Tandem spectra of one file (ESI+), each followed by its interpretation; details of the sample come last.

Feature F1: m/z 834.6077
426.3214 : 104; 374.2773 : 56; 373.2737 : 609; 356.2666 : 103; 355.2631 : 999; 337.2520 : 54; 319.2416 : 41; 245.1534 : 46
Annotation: The ion is C48H84NO10+. Confidence 0.95. Retention time: 4.9 min.
Peak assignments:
  426.3214 C24H44NO5+
  373.2737 C24H37O3+
  355.2631 C24H35O2+
  337.2520 C24H33O+
  319.2416 C24H31+
  245.1534 C16H21O2+

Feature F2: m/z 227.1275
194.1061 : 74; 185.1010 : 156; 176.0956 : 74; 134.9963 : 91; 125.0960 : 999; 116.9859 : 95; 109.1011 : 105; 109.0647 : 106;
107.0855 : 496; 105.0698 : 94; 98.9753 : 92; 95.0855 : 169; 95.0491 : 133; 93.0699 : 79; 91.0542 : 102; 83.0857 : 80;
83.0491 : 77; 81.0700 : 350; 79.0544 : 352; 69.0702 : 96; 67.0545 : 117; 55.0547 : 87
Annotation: C12H19O4+; most likely C12H18O4 as [M+H]+. No structure assigned. Confidence 0.92. Retention time: 4.7 min.
Possible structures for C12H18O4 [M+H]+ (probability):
  CC(=O)OC(C)=C(C)C(C)=C(C)OC(C)=O, p=0.08
  (5-acetyloxy-2,5-dimethylhex-3-yn-2-yl) acetate, CC(=O)OC(C)(C)C#CC(C)(C)OC(C)=O, p=0.07
  [(4E,6E)-3-acetyloxyocta-4,6-dien-2-yl] acetate, CC=CC=CC(OC(C)=O)C(C)OC(C)=O, p=0.06
  none of these, p=0.79
Peak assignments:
  125.0960 C8H13O+
  109.1011 C8H13+
  109.0647 C7H9O+
  107.0855 C8H11+
  105.0698 C8H9+
  95.0855 C7H11+
  95.0491 C6H7O+
  93.0699 C7H9+
  91.0542 C7H7+
  83.0857 C6H11+
  83.0491 C5H7O+
  81.0700 C6H9+
  79.0544 C6H7+
  69.0702 C5H9+
  67.0545 C5H7+
  55.0547 C4H7+

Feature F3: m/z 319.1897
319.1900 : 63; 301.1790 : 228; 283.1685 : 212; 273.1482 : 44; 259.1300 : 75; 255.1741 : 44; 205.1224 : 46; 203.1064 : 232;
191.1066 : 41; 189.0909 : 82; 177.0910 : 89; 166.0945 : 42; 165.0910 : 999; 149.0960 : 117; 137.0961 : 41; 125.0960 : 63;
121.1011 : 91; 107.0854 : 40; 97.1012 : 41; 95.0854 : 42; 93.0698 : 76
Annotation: The ion is C19H27O4+. Confidence 1.00. Retention time: 4.9 min.
Peak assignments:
  319.1900 C19H27O4+ precursor
  301.1790 C19H25O3+
  283.1685 C19H23O2+
  273.1482 C17H21O3+
  255.1741 C18H23O+
  205.1224 C13H17O2+
  203.1064 C13H15O2+
  191.1066 C12H15O2+
  189.0909 C12H13O2+
  177.0910 C11H13O2+
  165.0910 C10H13O2+
  149.0960 C10H13O+
  137.0961 C9H13O+
  125.0960 C8H13O+
  121.1011 C9H13+
  107.0854 C8H11+
  97.1012 C7H13+
  95.0854 C7H11+
  93.0698 C7H9+

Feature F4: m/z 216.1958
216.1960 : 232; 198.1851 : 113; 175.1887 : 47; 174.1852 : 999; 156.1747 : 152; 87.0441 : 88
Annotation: The ion is C12H26NO2+. Likely class: Carboxylic acids and derivatives. Confidence 1.00. Retention time: 4.7 min.
Peak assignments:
  216.1960 C12H26NO2+ precursor
  198.1851 C12H24NO+
  174.1852 C10H24NO+
  156.1747 C10H22N+
  87.0441 C4H7O2+

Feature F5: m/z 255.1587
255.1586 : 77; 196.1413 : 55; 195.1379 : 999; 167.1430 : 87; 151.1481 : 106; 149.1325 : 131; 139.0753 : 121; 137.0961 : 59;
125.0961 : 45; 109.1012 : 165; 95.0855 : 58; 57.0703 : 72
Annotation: The ion is C14H23O4+. Confidence 0.99. Retention time: 4.7 min.
Peak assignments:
  255.1586 C14H23O4+ precursor
  195.1379 C12H19O2+
  167.1430 C11H19O+
  151.1481 C11H19+
  149.1325 C11H17+
  139.0753 C8H11O2+
  137.0961 C9H13O+
  125.0961 C8H13O+
  109.1012 C8H13+
  95.0855 C7H11+
  57.0703 C4H9+

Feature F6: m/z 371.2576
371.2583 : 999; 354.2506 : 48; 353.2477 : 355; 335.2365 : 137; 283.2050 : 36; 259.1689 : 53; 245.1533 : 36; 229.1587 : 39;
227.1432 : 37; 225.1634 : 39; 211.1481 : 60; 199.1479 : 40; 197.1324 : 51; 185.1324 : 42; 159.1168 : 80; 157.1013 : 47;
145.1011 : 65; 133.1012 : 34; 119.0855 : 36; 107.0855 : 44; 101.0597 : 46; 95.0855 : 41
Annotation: The ion is C24H35O3+. Confidence 1.00. Retention time: 4.9 min.
Peak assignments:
  371.2583 C24H35O3+ precursor
  353.2477 C24H33O2+
  335.2365 C24H31O+
  283.2050 C20H27O+
  259.1689 C17H23O2+
  245.1533 C16H21O2+
  229.1587 C16H21O+
  227.1432 C16H19O+
  225.1634 C17H21+
  211.1481 C16H19+
  199.1479 C15H19+
  197.1324 C15H17+
  185.1324 C14H17+
  159.1168 C12H15+
  157.1013 C12H13+
  145.1011 C11H13+
  119.0855 C9H11+
  107.0855 C8H11+
  101.0597 C5H9O2+
  95.0855 C7H11+

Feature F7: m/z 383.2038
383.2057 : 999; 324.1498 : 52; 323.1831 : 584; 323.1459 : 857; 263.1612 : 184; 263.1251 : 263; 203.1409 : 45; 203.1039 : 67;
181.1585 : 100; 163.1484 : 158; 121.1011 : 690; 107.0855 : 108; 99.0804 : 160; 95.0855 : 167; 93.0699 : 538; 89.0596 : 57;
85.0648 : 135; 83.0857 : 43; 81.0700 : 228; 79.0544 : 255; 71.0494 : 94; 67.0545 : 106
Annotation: C18H32NaO7+; most likely C18H32O7 as [M+Na]+. No structure assigned. Confidence 0.97. Retention time: 4.7 min.
Peak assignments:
  383.2057 C18H32NaO7+ precursor
  323.1831 C16H28NaO5+
  323.1459 C15H24NaO6+
  263.1612 C14H24NaO3+
  263.1251 C13H20NaO4+
  203.1409 C12H20NaO+
  203.1039 C11H16NaO2+
  181.1585 C12H21O+
  163.1484 C12H19+
  121.1011 C9H13+
  107.0855 C8H11+
  99.0804 C6H11O+
  95.0855 C7H11+
  93.0699 C7H9+
  89.0596 C4H9O2+
  85.0648 C5H9O+
  83.0857 C6H11+
  81.0700 C6H9+
  79.0544 C6H7+
  71.0494 C4H7O+
  67.0545 C5H7+

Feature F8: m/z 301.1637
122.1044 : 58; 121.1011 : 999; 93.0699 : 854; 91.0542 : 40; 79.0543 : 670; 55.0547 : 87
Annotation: C15H25O6+; most likely C15H24O6 as [M+H]+. No structure assigned. Confidence 0.90. Retention time: 4.9 min.
Peak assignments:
  121.1011 C9H13+
  93.0699 C7H9+
  91.0542 C7H7+
  79.0543 C6H7+
  55.0547 C4H7+

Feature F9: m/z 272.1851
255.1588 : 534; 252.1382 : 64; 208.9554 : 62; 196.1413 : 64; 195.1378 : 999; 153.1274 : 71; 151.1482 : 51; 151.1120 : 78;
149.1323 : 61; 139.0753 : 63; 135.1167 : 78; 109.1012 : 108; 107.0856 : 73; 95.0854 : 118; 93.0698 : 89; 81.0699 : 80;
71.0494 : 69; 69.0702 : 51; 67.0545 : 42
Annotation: The ion is C14H26NO4+. Confidence 1.00. Retention time: 4.7 min.
Peak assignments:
  255.1588 C14H23O4+
  195.1378 C12H19O2+
  153.1274 C10H17O+
  151.1482 C11H19+
  151.1120 C10H15O+
  149.1323 C11H17+
  139.0753 C8H11O2+
  135.1167 C10H15+
  109.1012 C8H13+
  107.0856 C8H11+
  95.0854 C7H11+
  93.0698 C7H9+
  81.0699 C6H9+
  71.0494 C4H7O+
  69.0702 C5H9+
  67.0545 C5H7+

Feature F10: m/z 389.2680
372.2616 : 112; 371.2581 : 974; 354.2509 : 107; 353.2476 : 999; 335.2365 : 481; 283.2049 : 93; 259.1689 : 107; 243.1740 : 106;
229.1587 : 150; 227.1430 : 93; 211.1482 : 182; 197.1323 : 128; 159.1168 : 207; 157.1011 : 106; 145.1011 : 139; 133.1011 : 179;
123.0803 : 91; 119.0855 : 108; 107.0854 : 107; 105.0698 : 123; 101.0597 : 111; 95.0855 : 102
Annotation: The ion is C24H37O4+. Confidence 1.00. Retention time: 4.9 min.
Peak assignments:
  371.2581 C24H35O3+
  353.2476 C24H33O2+
  335.2365 C24H31O+
  283.2049 C20H27O+
  259.1689 C17H23O2+
  243.1740 C17H23O+
  229.1587 C16H21O+
  227.1430 C16H19O+
  211.1482 C16H19+
  197.1323 C15H17+
  159.1168 C12H15+
  157.1011 C12H13+
  145.1011 C11H13+
  123.0803 C8H11O+
  119.0855 C9H11+
  107.0854 C8H11+
  105.0698 C8H9+
  101.0597 C5H9O2+
  95.0855 C7H11+

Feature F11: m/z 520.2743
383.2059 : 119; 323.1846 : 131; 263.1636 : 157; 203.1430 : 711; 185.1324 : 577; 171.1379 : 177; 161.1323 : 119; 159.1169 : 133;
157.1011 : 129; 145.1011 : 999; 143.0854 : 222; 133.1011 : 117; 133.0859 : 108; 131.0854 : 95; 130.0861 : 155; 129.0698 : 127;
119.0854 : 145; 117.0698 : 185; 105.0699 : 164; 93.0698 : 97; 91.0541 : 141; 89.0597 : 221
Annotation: C24H42NO11+; most likely C24H38O11 as [M+NH4]+. No structure assigned. Confidence 0.93. Retention time: 4.8 min.
Peak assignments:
  383.2059 C20H31O7+
  323.1846 C18H27O5+
  263.1636 C16H23O3+
  203.1430 C14H19O+
  185.1324 C14H17+
  171.1379 C10H19O2+
  161.1323 C12H17+
  159.1169 C12H15+
  157.1011 C12H13+
  145.1011 C11H13+
  143.0854 C11H11+
  131.0854 C10H11+
  129.0698 C10H9+
  119.0854 C9H11+
  117.0698 C9H9+
  105.0699 C8H9+
  93.0698 C7H9+
  91.0541 C7H7+
  89.0597 C4H9O2+

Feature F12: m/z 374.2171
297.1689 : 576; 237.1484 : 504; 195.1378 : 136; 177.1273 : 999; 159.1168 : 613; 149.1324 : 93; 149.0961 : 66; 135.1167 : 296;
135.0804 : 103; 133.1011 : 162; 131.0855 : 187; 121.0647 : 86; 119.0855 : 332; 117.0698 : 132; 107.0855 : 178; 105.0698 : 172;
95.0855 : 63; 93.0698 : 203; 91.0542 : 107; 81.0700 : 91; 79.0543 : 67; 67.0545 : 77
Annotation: C18H32NO7+; most likely C18H28O7 as [M+NH4]+. No structure assigned. Confidence 0.99. Retention time: 4.7 min.
Peak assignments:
  297.1689 C16H25O5+
  237.1484 C14H21O3+
  195.1378 C12H19O2+
  177.1273 C12H17O+
  159.1168 C12H15+
  149.1324 C11H17+
  149.0961 C10H13O+
  135.1167 C10H15+
  135.0804 C9H11O+
  131.0855 C10H11+
  121.0647 C8H9O+
  119.0855 C9H11+
  117.0698 C9H9+
  107.0855 C8H11+
  105.0698 C8H9+
  95.0855 C7H11+
  93.0698 C7H9+
  91.0542 C7H7+
  81.0700 C6H9+
  79.0543 C6H7+
  67.0545 C5H7+

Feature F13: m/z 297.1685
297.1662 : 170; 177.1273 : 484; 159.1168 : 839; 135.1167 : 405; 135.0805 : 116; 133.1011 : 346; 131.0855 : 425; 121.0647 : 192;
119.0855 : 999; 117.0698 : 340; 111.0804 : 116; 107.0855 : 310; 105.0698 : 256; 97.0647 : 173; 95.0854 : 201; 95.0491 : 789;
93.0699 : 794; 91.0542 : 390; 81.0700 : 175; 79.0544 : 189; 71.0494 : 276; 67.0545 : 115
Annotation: Level 4: C16H25O5+. May be an in-source fragment of F12. Retention time: 4.7 min.
Peak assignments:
  297.1662 C16H25O5+ precursor
  177.1273 C12H17O+
  159.1168 C12H15+
  135.1167 C10H15+
  135.0805 C9H11O+
  131.0855 C10H11+
  121.0647 C8H9O+
  119.0855 C9H11+
  117.0698 C9H9+
  111.0804 C7H11O+
  107.0855 C8H11+
  105.0698 C8H9+
  97.0647 C6H9O+
  95.0854 C7H11+
  95.0491 C6H7O+
  93.0699 C7H9+
  91.0542 C7H7+
  81.0700 C6H9+
  79.0544 C6H7+
  71.0494 C4H7O+
  67.0545 C5H7+

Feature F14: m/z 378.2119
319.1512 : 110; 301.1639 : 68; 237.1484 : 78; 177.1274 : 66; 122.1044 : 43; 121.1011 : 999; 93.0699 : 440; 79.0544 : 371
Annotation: C17H32NO8+; most likely C17H28O8 as [M+NH4]+. No structure assigned. Likely class: Carboxylic acids and derivatives. Confidence 0.99. Retention time: 4.8 min.
Possible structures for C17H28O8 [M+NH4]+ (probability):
  4,6,8-triacetyloxynonan-2-yl acetate, CC(=O)OC(C)CC(CC(CC(C)OC(C)=O)OC(C)=O)OC(C)=O, p=0.21
  [5-acetyloxy-3,3-bis(2-acetyloxyethyl)pentyl] acetate, CC(=O)OCCC(CCOC(C)=O)(CCOC(C)=O)CCOC(C)=O, p=0.14
  [(2R,3R,4R,5S)-3,4,5-triacetyloxynonan-2-yl] acetate, CCCCC(OC(C)=O)C(OC(C)=O)C(OC(C)=O)C(C)OC(C)=O, p=0.06
  none of these, p=0.59
Peak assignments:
  301.1639 C15H25O6+
  237.1484 C14H21O3+
  177.1274 C12H17O+
  121.1011 C9H13+
  93.0699 C7H9+
  79.0544 C6H7+

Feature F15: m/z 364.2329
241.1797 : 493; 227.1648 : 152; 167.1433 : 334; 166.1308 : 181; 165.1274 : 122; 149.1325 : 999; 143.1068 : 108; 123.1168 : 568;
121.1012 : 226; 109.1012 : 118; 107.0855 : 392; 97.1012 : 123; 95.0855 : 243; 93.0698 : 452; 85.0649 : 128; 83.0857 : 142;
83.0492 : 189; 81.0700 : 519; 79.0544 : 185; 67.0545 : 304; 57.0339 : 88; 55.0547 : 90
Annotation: C17H34NO7+; most likely C17H30O7 as [M+NH4]+. No structure assigned. Confidence 0.98. Retention time: 4.9 min.
Peak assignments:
  241.1797 C14H25O3+
  227.1648 C13H23O3+
  167.1433 C11H19O+
  165.1274 C11H17O+
  149.1325 C11H17+
  143.1068 C8H15O2+
  123.1168 C9H15+
  121.1012 C9H13+
  109.1012 C8H13+
  107.0855 C8H11+
  97.1012 C7H13+
  95.0855 C7H11+
  93.0698 C7H9+
  85.0649 C5H9O+
  83.0857 C6H11+
  83.0492 C5H7O+
  81.0700 C6H9+
  79.0544 C6H7+
  67.0545 C5H7+
  57.0339 C3H5O+
  55.0547 C4H7+

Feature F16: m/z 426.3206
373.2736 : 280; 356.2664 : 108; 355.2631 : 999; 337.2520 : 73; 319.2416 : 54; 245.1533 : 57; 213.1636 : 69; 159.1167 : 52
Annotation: C24H40O5, seen as [M+NH4]+. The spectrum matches cholic acid, CC(CCC(=O)O)C1CCC2C3C(O)CC4CC(O)CCC4(C)C3CC(O)C12C (MSI level 2). Retention time: 4.9 min.
Peak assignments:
  373.2736 C24H37O3+
  355.2631 C24H35O2+
  337.2520 C24H33O+
  213.1636 C16H21+
  159.1167 C12H15+

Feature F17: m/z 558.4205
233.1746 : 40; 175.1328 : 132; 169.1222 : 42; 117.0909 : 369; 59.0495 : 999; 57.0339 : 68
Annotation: [M+NH4]+ of C27H56O10: PPG (9), CC(O)COC(C)COC(C)COC(C)COC(C)COC(C)COC(C)COC(C)COC(C)CO. Confidence 0.97. Retention time: 4.9 min.
Possible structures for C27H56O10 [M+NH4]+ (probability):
  PPG (9), CC(O)COC(C)COC(C)COC(C)COC(C)COC(C)COC(C)COC(C)COC(C)CO, p=0.97
  none of these, p=0.03
Peak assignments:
  233.1746 C12H25O4+
  175.1328 C9H19O3+
  169.1222 C10H17O2+
  117.0909 C6H13O2+
  59.0495 C3H7O+
  57.0339 C3H5O+

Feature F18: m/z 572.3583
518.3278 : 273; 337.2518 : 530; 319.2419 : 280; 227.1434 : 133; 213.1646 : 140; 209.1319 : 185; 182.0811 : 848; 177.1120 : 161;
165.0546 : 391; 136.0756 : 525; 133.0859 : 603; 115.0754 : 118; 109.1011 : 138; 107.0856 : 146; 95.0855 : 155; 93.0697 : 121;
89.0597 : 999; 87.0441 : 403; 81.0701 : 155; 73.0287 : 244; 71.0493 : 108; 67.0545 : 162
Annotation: Tyr-CA, CC(CCC(=O)NC(Cc1ccc(O)cc1)C(=O)O)C1CCC2C3C(O)CC4CC(O)CCC4(C)C3CC(O)C12C or a close isomer (C33H49NO7, [M+H]+). Confidence 0.91. Retention time: 4.8 min.
Possible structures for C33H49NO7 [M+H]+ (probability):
  Tyr-CA, CC(CCC(=O)NC(Cc1ccc(O)cc1)C(=O)O)C1CCC2C3C(O)CC4CC(O)CCC4(C)C3CC(O)C12C, p=0.14
  none of these, p=0.86
Peak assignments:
  518.3278 C33H44NO4+
  337.2518 C24H33O+
  319.2419 C24H31+
  227.1434 C16H19O+
  213.1646 C16H21+
  209.1319 C16H17+
  182.0811 C9H12NO3+
  165.0546 C9H9O3+
  136.0756 C8H10NO+
  115.0754 C6H11O2+
  109.1011 C8H13+
  107.0856 C8H11+
  95.0855 C7H11+
  93.0697 C7H9+
  87.0441 C4H7O2+
  81.0701 C6H9+
  73.0287 C3H5O2+
  71.0493 C4H7O+
  67.0545 C5H7+

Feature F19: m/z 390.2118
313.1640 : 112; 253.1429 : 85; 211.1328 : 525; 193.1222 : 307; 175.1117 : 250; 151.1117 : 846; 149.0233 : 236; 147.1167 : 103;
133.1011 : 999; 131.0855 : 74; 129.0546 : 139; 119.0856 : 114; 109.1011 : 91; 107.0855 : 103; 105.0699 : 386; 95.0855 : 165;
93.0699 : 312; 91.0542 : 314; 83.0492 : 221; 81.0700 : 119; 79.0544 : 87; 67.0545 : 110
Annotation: C18H32NO8+; most likely C18H28O8 as [M+NH4]+. No structure assigned. Confidence 0.99. Retention time: 5.0 min.
Peak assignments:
  313.1640 C16H25O6+
  253.1429 C14H21O4+
  211.1328 C12H19O3+
  193.1222 C12H17O2+
  175.1117 C12H15O+
  151.1117 C10H15O+
  149.0233 C8H5O3+
  147.1167 C11H15+
  131.0855 C10H11+
  129.0546 C6H9O3+
  119.0856 C9H11+
  109.1011 C8H13+
  107.0855 C8H11+
  105.0699 C8H9+
  95.0855 C7H11+
  93.0699 C7H9+
  91.0542 C7H7+
  83.0492 C5H7O+
  81.0700 C6H9+
  79.0544 C6H7+
  67.0545 C5H7+

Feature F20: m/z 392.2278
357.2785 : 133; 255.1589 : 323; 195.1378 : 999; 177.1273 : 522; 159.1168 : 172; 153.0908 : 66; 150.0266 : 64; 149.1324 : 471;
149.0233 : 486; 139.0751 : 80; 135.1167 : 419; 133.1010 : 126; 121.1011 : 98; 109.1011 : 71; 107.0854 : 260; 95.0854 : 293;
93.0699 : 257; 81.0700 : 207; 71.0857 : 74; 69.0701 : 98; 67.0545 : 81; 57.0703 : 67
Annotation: C18H34NO8+; most likely C18H30O8 as [M+NH4]+. No structure assigned. Likely class: Carboxylic acids and derivatives. Confidence 1.00. Retention time: 4.8 min.
Peak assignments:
  255.1589 C14H23O4+
  195.1378 C12H19O2+
  177.1273 C12H17O+
  159.1168 C12H15+
  153.0908 C9H13O2+
  149.1324 C11H17+
  149.0233 C8H5O3+
  139.0751 C8H11O2+
  135.1167 C10H15+
  121.1011 C9H13+
  109.1011 C8H13+
  107.0854 C8H11+
  95.0854 C7H11+
  93.0699 C7H9+
  81.0700 C6H9+
  71.0857 C5H11+
  69.0701 C5H9+
  67.0545 C5H7+
  57.0703 C4H9+

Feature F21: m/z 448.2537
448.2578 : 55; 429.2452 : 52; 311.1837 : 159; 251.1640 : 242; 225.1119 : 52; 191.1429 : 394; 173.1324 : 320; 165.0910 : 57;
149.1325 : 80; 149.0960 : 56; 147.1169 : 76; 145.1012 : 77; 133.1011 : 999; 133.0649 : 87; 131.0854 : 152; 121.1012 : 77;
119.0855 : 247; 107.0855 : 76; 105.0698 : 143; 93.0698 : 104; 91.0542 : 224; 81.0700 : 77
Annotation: C21H38NO9+; most likely C21H34O9 as [M+NH4]+. No structure assigned. Confidence 0.97. Retention time: 5.0 min.
Peak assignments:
  448.2578 C21H38NO9+ precursor
  311.1837 C17H27O5+
  251.1640 C15H23O3+
  225.1119 C12H17O4+
  191.1429 C13H19O+
  173.1324 C13H17+
  165.0910 C10H13O2+
  149.1325 C11H17+
  149.0960 C10H13O+
  147.1169 C11H15+
  145.1012 C11H13+
  133.0649 C9H9O+
  131.0854 C10H11+
  121.1012 C9H13+
  119.0855 C9H11+
  107.0855 C8H11+
  105.0698 C8H9+
  93.0698 C7H9+
  91.0542 C7H7+
  81.0700 C6H9+

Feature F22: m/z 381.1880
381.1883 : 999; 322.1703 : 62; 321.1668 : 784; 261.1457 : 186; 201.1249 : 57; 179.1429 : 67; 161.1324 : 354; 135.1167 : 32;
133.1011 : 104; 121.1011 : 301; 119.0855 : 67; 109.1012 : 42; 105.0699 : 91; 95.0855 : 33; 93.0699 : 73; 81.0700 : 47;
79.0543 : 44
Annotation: C18H30NaO7+; most likely C18H30O7 as [M+Na]+. No structure assigned. Confidence 0.99. Retention time: 4.9 min.
Peak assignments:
  381.1883 C18H30NaO7+ precursor
  321.1668 C16H26NaO5+
  261.1457 C14H22NaO3+
  201.1249 C12H18NaO+
  179.1429 C12H19O+
  161.1324 C12H17+
  135.1167 C10H15+
  121.1011 C9H13+
  119.0855 C9H11+
  109.1012 C8H13+
  105.0699 C8H9+
  95.0855 C7H11+
  93.0699 C7H9+
  81.0700 C6H9+
  79.0543 C6H7+

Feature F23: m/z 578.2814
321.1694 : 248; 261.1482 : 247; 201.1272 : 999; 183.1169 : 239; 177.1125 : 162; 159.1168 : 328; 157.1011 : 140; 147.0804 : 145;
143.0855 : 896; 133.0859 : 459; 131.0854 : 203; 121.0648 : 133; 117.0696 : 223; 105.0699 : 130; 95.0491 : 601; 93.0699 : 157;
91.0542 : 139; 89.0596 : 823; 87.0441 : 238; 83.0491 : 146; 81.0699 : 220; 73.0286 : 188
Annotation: C26H44NO13+; most likely C26H40O13 as [M+NH4]+. No structure assigned. Confidence 0.99. Retention time: 4.8 min.
Peak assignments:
  321.1694 C18H25O5+
  261.1482 C16H21O3+
  201.1272 C14H17O+
  183.1169 C14H15+
  177.1125 C8H17O4+
  159.1168 C12H15+
  157.1011 C12H13+
  147.0804 C10H11O+
  143.0855 C11H11+
  131.0854 C10H11+
  121.0648 C8H9O+
  117.0696 C9H9+
  105.0699 C8H9+
  95.0491 C6H7O+
  93.0699 C7H9+
  91.0542 C7H7+
  89.0596 C4H9O2+
  87.0441 C4H7O2+
  83.0491 C5H7O+
  81.0699 C6H9+
  73.0286 C3H5O2+

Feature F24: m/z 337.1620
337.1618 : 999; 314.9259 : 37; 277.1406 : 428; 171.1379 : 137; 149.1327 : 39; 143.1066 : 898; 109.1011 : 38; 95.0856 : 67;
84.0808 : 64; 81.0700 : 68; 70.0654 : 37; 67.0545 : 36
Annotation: C16H26NaO6+; most likely C16H26O6 as [M+Na]+. No structure assigned. Confidence 0.90. Retention time: 4.8 min.
Peak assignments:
  337.1618 C16H26NaO6+ precursor
  277.1406 C14H22NaO4+
  171.1379 C10H19O2+
  149.1327 C11H17+
  143.1066 C8H15O2+
  109.1011 C8H13+
  95.0856 C7H11+
  81.0700 C6H9+
  67.0545 C5H7+

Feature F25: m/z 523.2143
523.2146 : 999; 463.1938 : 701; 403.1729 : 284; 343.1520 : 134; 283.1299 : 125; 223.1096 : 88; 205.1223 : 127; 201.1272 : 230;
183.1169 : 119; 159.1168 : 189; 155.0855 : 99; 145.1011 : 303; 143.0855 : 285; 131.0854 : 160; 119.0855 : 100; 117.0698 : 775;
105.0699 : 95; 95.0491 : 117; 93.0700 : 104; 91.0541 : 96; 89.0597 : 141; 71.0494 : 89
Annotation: C24H36NaO11+; most likely C24H36O11 as [M+Na]+. No structure assigned. Confidence 0.96. Retention time: 4.7 min.
Peak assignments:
  523.2146 C24H36NaO11+ precursor
  463.1938 C22H32NaO9+
  343.1520 C18H24NaO5+
  283.1299 C16H20NaO3+
  223.1096 C14H16NaO+
  205.1223 C13H17O2+
  201.1272 C14H17O+
  183.1169 C14H15+
  159.1168 C12H15+
  155.0855 C12H11+
  145.1011 C11H13+
  143.0855 C11H11+
  131.0854 C10H11+
  119.0855 C9H11+
  117.0698 C9H9+
  105.0699 C8H9+
  95.0491 C6H7O+
  93.0700 C7H9+
  91.0541 C7H7+
  89.0597 C4H9O2+
  71.0494 C4H7O+

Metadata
Organism: Homo sapiens
Acquired on: Q Exactive
Study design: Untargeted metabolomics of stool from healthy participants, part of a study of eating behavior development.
Method: C18 RP-UHPLC, Q Exactive, positive mode
Clinical group: healthy
Extract: ethanol-water (9:1)
Material: stool
Title: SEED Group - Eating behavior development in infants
Tags: Metabolomics
